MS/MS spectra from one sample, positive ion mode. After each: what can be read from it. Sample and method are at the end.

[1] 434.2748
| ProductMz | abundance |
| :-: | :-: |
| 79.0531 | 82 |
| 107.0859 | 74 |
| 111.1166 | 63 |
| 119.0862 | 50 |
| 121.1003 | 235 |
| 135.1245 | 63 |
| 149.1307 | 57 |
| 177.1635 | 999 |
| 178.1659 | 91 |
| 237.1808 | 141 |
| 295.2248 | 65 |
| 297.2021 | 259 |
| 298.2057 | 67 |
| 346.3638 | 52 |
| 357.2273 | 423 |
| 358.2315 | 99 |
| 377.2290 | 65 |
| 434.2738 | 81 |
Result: C21H40NO8+; most likely C21H36O8 as [M+NH4]+. No structure assigned. Elutes at 5.9 min.
Ranked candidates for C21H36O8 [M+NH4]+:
  0.07 [7-acetyloxy-4,4-bis(3-acetyloxypropyl)heptyl] acetate, CC(=O)OCCCC(CCCOC(C)=O)(CCCOC(C)=O)CCCOC(C)=O
  0.05 [(2S,3S,4R)-2,3,4-triacetyloxytridecyl] acetate, CCCCCCCCCC(OC(C)=O)C(OC(C)=O)C(COC(C)=O)OC(C)=O
  0.88 other
Annotated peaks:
  79.0531 = C6H7+
  107.0859 = C8H11+
  111.1166 = C8H15+
  119.0862 = C9H11+
  121.1003 = C9H13+
  177.1635 = C13H21+
  295.2248 = C18H31O3+ (loss of C3H9NO5)
  357.2273 = C19H33O6+ (loss of C2H7NO2)
  434.2738 = C21H40NO8+ precursor

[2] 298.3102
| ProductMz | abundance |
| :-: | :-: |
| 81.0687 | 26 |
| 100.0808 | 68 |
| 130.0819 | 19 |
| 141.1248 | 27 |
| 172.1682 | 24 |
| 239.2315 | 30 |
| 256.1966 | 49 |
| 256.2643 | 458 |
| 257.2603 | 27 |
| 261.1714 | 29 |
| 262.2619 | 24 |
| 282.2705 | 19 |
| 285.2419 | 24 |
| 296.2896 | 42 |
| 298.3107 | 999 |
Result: C19H40NO+; most likely C19H39NO as [M+H]+. No structure assigned. Elutes at 7.9 min.
Ranked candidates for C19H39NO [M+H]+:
  0.11 Hexadecanoic acid propylamide, CCCCCCCCCCCCCCCC(=O)NCCC
  0.08 Palmitoylisopropylamide, CCCCCCCCCCCCCCCC(=O)NC(C)C
  0.81 other
Annotated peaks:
  81.0687 = C6H9+
  172.1682 = C10H22NO+ (loss of C9H18)
  256.2643 = C16H34NO+ (loss of C3H6)
  298.3107 = C19H40NO+ precursor

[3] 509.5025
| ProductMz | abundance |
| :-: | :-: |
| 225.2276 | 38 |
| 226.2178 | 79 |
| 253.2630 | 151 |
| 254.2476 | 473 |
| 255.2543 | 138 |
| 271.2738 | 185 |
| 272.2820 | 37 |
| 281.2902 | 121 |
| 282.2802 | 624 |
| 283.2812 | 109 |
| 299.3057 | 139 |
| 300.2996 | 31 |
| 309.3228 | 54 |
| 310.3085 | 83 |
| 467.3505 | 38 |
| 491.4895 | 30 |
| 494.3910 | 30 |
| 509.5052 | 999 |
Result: C32H65N2O2+; most likely C32H64N2O2 as [M+H]+. No structure assigned. Class: Fatty Acyls. Elutes at 9.7 min.
Ranked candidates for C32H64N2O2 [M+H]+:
  0.50 N-[2-(tetradecanoylamino)ethyl]hexadecanamide, CCCCCCCCCCCCCCCC(=O)NCCNC(=O)CCCCCCCCCCCCC
  0.50 other
Annotated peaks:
  253.2630 = C16H33N2+
  254.2476 = C16H32NO+
  271.2738 = C16H35N2O+
  282.2802 = C18H36NO+
  299.3057 = C18H39N2O+
  310.3085 = C20H40NO+ (loss of C12H25NO)
  491.4895 = C32H63N2O+ (loss of H2O)
  509.5052 = C32H65N2O2+ precursor

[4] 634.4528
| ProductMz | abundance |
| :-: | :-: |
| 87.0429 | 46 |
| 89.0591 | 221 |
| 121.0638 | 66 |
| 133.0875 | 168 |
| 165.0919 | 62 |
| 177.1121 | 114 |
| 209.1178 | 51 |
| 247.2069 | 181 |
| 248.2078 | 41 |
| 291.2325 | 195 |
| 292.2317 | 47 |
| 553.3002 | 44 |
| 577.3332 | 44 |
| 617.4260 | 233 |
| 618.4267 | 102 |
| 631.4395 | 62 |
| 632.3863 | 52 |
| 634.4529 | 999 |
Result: Composition C33H64NO10+; not identified further. Elutes at 6.4 min.
Annotated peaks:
  87.0429 = C4H7O2+
  89.0591 = C4H9O2+
  121.0638 = C8H9O+
  209.1178 = C12H17O3+
  291.2325 = C19H31O2+
  617.4260 = C33H61O10+ (loss of NH3)
  634.4529 = C33H64NO10+ precursor

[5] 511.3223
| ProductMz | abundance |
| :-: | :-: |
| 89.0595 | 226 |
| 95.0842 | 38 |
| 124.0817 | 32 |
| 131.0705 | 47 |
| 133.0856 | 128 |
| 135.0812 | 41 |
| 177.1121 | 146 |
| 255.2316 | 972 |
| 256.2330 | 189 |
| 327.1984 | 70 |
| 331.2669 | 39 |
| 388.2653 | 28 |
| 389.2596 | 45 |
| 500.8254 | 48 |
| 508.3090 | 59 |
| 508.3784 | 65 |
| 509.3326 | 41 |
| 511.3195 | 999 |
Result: No confident match or formula. Elutes at 6.7 min.

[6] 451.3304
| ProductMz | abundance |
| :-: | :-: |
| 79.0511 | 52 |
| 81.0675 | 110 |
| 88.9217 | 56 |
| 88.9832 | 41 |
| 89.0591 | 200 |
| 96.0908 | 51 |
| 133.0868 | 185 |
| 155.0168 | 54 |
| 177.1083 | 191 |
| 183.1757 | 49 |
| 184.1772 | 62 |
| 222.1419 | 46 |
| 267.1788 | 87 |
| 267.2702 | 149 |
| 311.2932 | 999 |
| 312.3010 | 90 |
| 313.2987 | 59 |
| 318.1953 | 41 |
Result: No confident match or formula. Elutes at 8.0 min.

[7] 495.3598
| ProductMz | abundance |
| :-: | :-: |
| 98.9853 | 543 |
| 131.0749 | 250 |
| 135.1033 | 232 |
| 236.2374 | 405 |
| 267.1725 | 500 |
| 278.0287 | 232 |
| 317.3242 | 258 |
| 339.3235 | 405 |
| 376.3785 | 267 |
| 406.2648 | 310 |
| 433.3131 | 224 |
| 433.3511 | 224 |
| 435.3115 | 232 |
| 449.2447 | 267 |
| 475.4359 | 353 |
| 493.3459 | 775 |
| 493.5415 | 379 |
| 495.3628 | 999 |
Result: No annotation. Elutes at 8.4 min.

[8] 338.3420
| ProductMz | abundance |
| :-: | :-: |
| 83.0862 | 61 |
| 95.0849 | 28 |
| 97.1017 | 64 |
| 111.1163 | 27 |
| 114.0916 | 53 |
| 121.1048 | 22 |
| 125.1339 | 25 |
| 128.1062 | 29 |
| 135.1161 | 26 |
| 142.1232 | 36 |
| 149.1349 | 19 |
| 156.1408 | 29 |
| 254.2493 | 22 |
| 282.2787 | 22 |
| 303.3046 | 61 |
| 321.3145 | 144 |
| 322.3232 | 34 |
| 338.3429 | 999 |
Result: C22H44NO+; most likely C22H43NO as [M+H]+. No structure assigned. Elutes at 8.3 min.
Annotated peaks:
  83.0862 = C6H11+
  95.0849 = C7H11+
  97.1017 = C7H13+
  111.1163 = C8H15+
  114.0916 = C6H12NO+
  128.1062 = C7H14NO+
  135.1161 = C10H15+
  142.1232 = C8H16NO+ (loss of C14H28)
  282.2787 = C18H36NO+ (loss of C4H8)
  303.3046 = C22H39+ (loss of H2O + NH3)
  321.3145 = C22H41O+ (loss of NH3)
  338.3429 = C22H44NO+ precursor

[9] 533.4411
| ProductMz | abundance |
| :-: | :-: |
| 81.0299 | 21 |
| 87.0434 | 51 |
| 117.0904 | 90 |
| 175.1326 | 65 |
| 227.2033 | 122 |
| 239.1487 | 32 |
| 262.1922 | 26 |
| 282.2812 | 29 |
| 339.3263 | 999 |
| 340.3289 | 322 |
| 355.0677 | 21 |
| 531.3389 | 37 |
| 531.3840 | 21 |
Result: C30H61O7+; most likely C30H60O7 as [M+H]+. No structure assigned. Elutes at 8.7 min.
Ranked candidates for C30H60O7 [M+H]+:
  0.15 CCCCCCCCCCCCCCCCCCCC(=O)OCCOCCOCCOCCOCCO (in silico)
  0.85 other
Annotated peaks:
  87.0434 = C4H7O2+
  117.0904 = C6H13O2+
  175.1326 = C9H19O3+
  339.3263 = C22H43O2+ (loss of C8H18O5)

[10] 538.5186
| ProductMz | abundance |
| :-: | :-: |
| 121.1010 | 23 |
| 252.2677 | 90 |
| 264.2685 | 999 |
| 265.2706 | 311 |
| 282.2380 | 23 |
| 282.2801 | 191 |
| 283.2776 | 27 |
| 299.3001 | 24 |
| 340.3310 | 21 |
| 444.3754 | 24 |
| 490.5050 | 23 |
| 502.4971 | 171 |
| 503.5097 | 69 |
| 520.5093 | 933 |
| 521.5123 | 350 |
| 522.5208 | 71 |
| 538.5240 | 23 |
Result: [M+H]+ of Cer 18:1;O2/16:0, C34H67NO3 (rule-based lipid annotation). Elutes at 9.9 min.
Annotated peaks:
  252.2677 = C17H34N+
  264.2685 = C18H34N+
  282.2801 = C18H36NO+
  502.4971 = C34H64NO+ (loss of 2 H2O)
  520.5093 = C34H66NO2+ (loss of H2O)
  538.5240 = C34H68NO3+ precursor

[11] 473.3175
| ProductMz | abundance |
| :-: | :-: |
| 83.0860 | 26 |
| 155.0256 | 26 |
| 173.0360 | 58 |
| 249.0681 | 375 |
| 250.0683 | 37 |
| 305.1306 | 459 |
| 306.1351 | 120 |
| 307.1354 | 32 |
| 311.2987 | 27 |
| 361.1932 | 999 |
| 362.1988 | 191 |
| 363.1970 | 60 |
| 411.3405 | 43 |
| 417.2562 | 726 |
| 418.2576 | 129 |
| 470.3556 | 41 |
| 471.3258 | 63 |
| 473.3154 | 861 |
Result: C29H46O3P+; most likely C29H45O3P as [M+H]+. No structure assigned. Elutes at 8.4 min.
Ranked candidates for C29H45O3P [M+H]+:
  0.25 CC(C)(C)c1ccc(OP(C)(=O)Oc2ccc(C(C)(C)C)cc2C(C)(C)C)c(C(C)(C)C)c1
  0.14 bis(2,4-ditert-butylphenyl) methyl phosphite, COP(Oc1ccc(C(C)(C)C)cc1C(C)(C)C)Oc1ccc(C(C)(C)C)cc1C(C)(C)C
  0.11 Cc1cc(C(C)(C)C)c(OP(O)Oc2ccc(C(C)(C)C)cc2C(C)(C)C)c(C(C)(C)C)c1
  0.50 other
Annotated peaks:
  173.0360 = C7H10O3P+
  305.1306 = C17H22O3P+ (loss of C12H24)
  361.1932 = C21H30O3P+ (loss of C8H16)
  417.2562 = C25H38O3P+ (loss of C4H8)
  473.3154 = C29H46O3P+ precursor

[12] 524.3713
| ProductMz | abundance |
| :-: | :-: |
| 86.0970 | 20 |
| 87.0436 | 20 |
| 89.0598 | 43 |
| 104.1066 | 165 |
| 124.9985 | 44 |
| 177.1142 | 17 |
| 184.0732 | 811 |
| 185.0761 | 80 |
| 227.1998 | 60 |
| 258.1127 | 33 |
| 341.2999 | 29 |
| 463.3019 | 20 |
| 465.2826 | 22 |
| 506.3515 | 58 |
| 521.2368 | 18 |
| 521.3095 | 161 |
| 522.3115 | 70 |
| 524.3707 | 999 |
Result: Lipid: LPC 18:0 (C26H54NO7P, [M+H]+). Elutes at 6.5 min.
Annotated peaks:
  104.1066 = C5H14NO+
  124.9985 = C2H6O4P+
  184.0732 = C5H15NO4P+
  227.1998 = C14H27O2+
  524.3707 = C26H55NO7P+ precursor

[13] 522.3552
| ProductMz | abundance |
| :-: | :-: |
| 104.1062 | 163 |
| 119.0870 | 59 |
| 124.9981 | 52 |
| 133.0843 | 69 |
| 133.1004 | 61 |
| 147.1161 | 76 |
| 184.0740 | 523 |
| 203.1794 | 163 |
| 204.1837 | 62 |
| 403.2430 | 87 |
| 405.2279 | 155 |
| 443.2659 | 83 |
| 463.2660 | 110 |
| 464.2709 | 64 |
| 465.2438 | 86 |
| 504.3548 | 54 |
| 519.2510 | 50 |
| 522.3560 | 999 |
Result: [M+H]+ of LPC 18:1, C26H52NO7P (rule-based lipid annotation). The chain is known only by its carbons and double bonds. Elutes at 6.0 min.
Annotated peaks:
  104.1062 = C5H14NO+
  147.1161 = C11H15+
  184.0740 = C5H15NO4P+
  203.1794 = C15H23+
  522.3560 = C26H53NO7P+ precursor

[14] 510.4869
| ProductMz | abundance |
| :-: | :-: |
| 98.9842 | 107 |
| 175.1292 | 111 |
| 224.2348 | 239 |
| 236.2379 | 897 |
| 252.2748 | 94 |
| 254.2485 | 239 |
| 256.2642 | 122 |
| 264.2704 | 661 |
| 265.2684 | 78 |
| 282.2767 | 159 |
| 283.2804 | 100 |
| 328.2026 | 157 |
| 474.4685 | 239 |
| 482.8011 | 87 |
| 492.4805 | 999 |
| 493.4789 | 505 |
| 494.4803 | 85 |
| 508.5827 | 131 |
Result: Lipid: Cer 32:1;O2 (C32H63NO3, [M+H]+). Elutes at 9.3 min.
Annotated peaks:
  236.2379 = C16H30N+
  254.2485 = C16H32NO+
  256.2642 = C16H34NO+
  282.2767 = C18H36NO+
  474.4685 = C32H60NO+ (loss of 2 H2O)

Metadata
Sample origin: Homo sapiens
Acquired on: maXis
Preparation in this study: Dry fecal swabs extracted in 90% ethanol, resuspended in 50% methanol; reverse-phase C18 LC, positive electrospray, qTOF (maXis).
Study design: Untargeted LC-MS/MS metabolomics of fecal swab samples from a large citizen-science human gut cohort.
Material: feces
Clinical group: unhealthy (not otherwise specified)
Extract: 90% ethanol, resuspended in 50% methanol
Study: AmericanGut3K dataset
